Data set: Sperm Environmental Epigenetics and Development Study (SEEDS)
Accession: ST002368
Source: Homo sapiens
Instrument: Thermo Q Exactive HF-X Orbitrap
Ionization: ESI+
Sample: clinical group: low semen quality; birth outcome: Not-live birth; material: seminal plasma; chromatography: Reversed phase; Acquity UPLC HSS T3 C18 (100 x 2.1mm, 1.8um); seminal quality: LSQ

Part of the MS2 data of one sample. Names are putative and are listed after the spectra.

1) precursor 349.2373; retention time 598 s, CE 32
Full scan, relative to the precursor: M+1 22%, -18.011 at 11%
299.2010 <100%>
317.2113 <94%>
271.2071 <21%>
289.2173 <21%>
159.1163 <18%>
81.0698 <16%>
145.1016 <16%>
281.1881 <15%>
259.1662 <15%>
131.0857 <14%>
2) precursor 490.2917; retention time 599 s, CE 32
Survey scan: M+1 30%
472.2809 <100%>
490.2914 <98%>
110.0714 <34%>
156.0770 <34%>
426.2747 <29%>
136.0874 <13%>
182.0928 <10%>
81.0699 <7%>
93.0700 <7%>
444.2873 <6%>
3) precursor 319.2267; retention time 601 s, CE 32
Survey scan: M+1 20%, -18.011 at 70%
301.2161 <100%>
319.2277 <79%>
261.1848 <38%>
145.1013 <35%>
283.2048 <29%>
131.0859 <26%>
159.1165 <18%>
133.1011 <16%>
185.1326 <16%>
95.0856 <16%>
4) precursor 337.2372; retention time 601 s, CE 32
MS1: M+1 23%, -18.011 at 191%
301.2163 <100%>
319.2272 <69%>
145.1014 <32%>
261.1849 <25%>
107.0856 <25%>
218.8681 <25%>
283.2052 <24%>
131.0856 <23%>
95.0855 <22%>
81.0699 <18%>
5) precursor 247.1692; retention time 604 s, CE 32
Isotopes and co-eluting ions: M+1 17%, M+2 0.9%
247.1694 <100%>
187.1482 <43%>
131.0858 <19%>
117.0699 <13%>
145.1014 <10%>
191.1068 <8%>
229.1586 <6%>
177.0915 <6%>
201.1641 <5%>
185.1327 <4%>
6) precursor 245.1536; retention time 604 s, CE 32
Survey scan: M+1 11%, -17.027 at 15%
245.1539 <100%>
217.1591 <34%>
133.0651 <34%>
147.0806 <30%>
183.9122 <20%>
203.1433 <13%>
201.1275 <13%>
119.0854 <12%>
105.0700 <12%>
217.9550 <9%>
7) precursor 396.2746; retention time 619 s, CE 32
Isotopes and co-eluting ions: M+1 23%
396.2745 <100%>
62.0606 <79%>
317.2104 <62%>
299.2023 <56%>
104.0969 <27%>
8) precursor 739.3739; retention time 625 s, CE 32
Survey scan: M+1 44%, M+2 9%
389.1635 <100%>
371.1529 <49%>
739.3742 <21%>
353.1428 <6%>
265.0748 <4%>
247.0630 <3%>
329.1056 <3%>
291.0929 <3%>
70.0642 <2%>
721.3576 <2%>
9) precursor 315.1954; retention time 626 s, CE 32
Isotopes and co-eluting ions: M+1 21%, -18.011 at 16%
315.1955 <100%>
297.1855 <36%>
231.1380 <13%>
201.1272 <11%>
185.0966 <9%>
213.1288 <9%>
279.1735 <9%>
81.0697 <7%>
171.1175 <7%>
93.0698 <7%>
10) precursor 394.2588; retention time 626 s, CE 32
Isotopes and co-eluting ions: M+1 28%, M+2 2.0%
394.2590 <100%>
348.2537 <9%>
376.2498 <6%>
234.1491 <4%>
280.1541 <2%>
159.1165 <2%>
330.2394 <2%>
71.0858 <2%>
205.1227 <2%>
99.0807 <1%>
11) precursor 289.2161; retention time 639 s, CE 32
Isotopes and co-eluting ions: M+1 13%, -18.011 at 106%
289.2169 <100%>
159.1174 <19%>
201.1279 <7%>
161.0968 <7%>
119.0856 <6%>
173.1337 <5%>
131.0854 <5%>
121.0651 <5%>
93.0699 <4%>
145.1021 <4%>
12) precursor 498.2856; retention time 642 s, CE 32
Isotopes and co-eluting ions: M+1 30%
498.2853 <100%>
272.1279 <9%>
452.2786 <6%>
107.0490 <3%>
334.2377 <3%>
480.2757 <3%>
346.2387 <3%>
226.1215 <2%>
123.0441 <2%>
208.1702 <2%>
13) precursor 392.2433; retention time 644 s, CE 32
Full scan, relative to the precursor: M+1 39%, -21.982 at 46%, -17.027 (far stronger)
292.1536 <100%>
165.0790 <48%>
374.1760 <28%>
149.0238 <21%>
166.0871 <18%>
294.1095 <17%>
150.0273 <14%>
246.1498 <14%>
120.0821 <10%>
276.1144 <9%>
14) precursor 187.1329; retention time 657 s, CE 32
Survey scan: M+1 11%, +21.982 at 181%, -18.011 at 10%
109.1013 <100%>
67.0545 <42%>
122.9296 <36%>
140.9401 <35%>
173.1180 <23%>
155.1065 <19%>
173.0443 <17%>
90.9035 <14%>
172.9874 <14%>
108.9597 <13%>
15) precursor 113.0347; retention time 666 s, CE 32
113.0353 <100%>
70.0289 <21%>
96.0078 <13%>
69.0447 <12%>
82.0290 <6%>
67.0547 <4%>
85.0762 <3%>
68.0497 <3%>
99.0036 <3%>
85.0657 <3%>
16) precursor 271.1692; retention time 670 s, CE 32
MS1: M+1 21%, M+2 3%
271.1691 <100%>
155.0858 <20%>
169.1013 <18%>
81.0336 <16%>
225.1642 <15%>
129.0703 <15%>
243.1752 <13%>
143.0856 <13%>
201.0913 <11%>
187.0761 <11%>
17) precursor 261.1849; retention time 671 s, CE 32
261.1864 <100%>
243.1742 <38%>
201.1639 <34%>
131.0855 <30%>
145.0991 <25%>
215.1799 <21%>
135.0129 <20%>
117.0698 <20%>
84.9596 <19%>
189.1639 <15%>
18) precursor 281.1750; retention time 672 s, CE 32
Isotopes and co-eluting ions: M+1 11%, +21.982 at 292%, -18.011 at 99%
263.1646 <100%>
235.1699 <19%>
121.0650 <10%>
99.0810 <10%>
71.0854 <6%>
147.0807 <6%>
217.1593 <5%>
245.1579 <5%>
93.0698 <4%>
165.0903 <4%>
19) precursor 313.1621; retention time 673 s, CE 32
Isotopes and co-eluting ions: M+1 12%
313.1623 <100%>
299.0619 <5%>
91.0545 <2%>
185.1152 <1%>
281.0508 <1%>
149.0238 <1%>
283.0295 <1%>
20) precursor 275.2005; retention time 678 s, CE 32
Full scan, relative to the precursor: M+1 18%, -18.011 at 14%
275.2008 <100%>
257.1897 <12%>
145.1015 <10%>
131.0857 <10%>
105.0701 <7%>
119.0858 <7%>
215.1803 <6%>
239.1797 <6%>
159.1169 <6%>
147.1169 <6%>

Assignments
1 (349.2373): Composition C21H33O4+; not identified further.
Peak assignments: 317.2113: C20H29O3+ | 299.2010: C20H27O2+ | 289.2173: C19H29O2+ | 159.1163: C12H15+ | 145.1016: C11H13+ | 131.0857: C10H11+ | 81.0698: C6H9+
2 (490.2917): Composition C26H40N3O6+; not identified further.
Peak assignments: 490.2914: C26H40N3O6+ precursor | 472.2809: C26H38N3O5+ | 444.2873: C25H38N3O4+ | 426.2747: C25H36N3O3+ | 182.0928: C8H12N3O2+ | 156.0770: C6H10N3O2+ | 136.0874: C7H10N3+ | 110.0714: C5H8N3+ | 93.0700: C7H9+ | 81.0699: C6H9+
3 (319.2267): Composition C20H31O3+; not identified further.
Peak assignments: 319.2277: C20H31O3+ precursor | 301.2161: C20H29O2+ | 261.1848: C17H25O2+ | 185.1326: C14H17+ | 159.1165: C12H15+ | 145.1013: C11H13+ | 133.1011: C10H13+ | 131.0859: C10H11+ | 95.0856: C7H11+
4 (337.2372): Composition C20H33O4+; not identified further.
Peak assignments: 319.2272: C20H31O3+ | 301.2163: C20H29O2+ | 283.2052: C20H27O+ | 261.1849: C17H25O2+ | 145.1014: C11H13+ | 131.0856: C10H11+ | 107.0856: C8H11+ | 95.0855: C7H11+ | 81.0699: C6H9+
5 (247.1692): Composition C16H23O2+; not identified further.
Peak assignments: 247.1694: C16H23O2+ precursor | 229.1586: C16H21O+ | 201.1641: C15H21+ | 191.1068: C12H15O2+ | 187.1482: C14H19+ | 185.1327: C14H17+ | 177.0915: C11H13O2+ | 145.1014: C11H13+ | 131.0858: C10H11+ | 117.0699: C9H9+
6 (245.1536): Composition C16H21O2+; not identified further.
Peak assignments: 245.1539: C16H21O2+ precursor | 217.1591: C15H21O+ | 203.1433: C14H19O+ | 201.1275: C14H17O+ | 147.0806: C10H11O+ | 133.0651: C9H9O+ | 119.0854: C9H11+ | 105.0700: C8H9+
7 (396.2746): Composition C22H38NO5+; not identified further.
Peak assignments: 396.2745: C22H38NO5+ precursor | 317.2104: C20H29O3+ | 62.0606: C2H8NO+
8 (739.3739): Unknown.
9 (315.1954): Composition C20H27O3+; not identified further.
Peak assignments: 315.1955: C20H27O3+ precursor | 297.1855: C20H25O2+ | 231.1380: C15H19O2+ | 201.1272: C14H17O+ | 185.0966: C13H13O+ | 171.1175: C13H15+ | 93.0698: C7H9+ | 81.0697: C6H9+
10 (394.2588): Composition C22H36NO5+; not identified further.
Peak assignments: 394.2590: C22H36NO5+ precursor | 376.2498: C22H34NO4+ | 348.2537: C21H34NO3+ | 280.1541: C15H22NO4+ | 234.1491: C14H20NO2+ | 205.1227: C13H17O2+ | 159.1165: C12H15+ | 99.0807: C6H11O+ | 71.0858: C5H11+
11 (289.2161): Composition C19H29O2+; not identified further.
Peak assignments: 289.2169: C19H29O2+ precursor | 201.1279: C14H17O+ | 161.0968: C11H13O+ | 159.1174: C12H15+ | 145.1021: C11H13+ | 131.0854: C10H11+ | 121.0651: C8H9O+ | 119.0856: C9H11+ | 93.0699: C7H9+
12 (498.2856): Composition C29H40NO6+; not identified further.
Peak assignments: 498.2853: C29H40NO6+ precursor | 480.2757: C29H38NO5+ | 452.2786: C28H38NO4+ | 346.2387: C21H32NO3+ | 334.2377: C20H32NO3+ | 272.1279: C16H18NO3+ | 208.1702: C13H22NO+ | 123.0441: C7H7O2+ | 107.0490: C7H7O+
13 (392.2433): Unknown.
14 (187.1329): C10H19O3+; most likely C10H18O3 as [M+H]+. No structure assigned.
Ranked candidates for C10H18O3 [M+H]+: Methyl 9-oxononanoate, COC(=O)CCCCCCCC=O: 18% | methyl 8-oxononanoate, COC(=O)CCCCCCC(C)=O: 7% | none of these: 75%
Peak assignments: 173.1180: C9H17O3+ | 155.1065: C9H15O2+ | 109.1013: C8H13+ | 67.0545: C5H7+
15 (113.0347): C4H5N2O2+; most likely C4H4N2O2 as [M+H]+. No structure assigned. Class: Diazines.
Ranked candidates for C4H4N2O2 [M+H]+: Uracil, O=c1cc[nH]c(=O)[nH]1: 48% | none of these: 52%
Peak assignments: 113.0353: C4H5N2O2+ precursor | 96.0078: C4H2NO2+ | 70.0289: C3H4NO+ | 69.0447: C3H5N2+
16 (271.1692): Composition C18H23O2+; not identified further.
Peak assignments: 271.1691: C18H23O2+ precursor | 243.1752: C17H23O+ | 225.1642: C17H21+ | 201.0913: C13H13O2+ | 187.0761: C12H11O2+ | 169.1013: C13H13+ | 155.0858: C12H11+ | 143.0856: C11H11+ | 129.0703: C10H9+ | 81.0336: C5H5O+
17 (261.1849): Composition C17H25O2+; not identified further.
Peak assignments: 261.1864: C17H25O2+ precursor | 243.1742: C17H23O+ | 215.1799: C16H23+ | 201.1639: C15H21+ | 189.1639: C14H21+ | 131.0855: C10H11+ | 117.0698: C9H9+
18 (281.1750): C16H25O4+; most likely C16H24O4 as [M+H]+. No structure assigned.
Peak assignments: 263.1646: C16H23O3+ | 235.1699: C15H23O2+ | 217.1593: C15H21O+ | 147.0807: C10H11O+ | 121.0650: C8H9O+ | 99.0810: C6H11O+ | 93.0698: C7H9+ | 71.0854: C5H11+
19 (313.1621): Not annotated.
20 (275.2005): Composition C18H27O2+; not identified further.
Peak assignments: 275.2008: C18H27O2+ precursor | 257.1897: C18H25O+ | 239.1797: C18H23+ | 215.1803: C16H23+ | 159.1169: C12H15+ | 147.1169: C11H15+ | 145.1015: C11H13+ | 131.0857: C10H11+ | 119.0858: C9H11+ | 105.0701: C8H9+
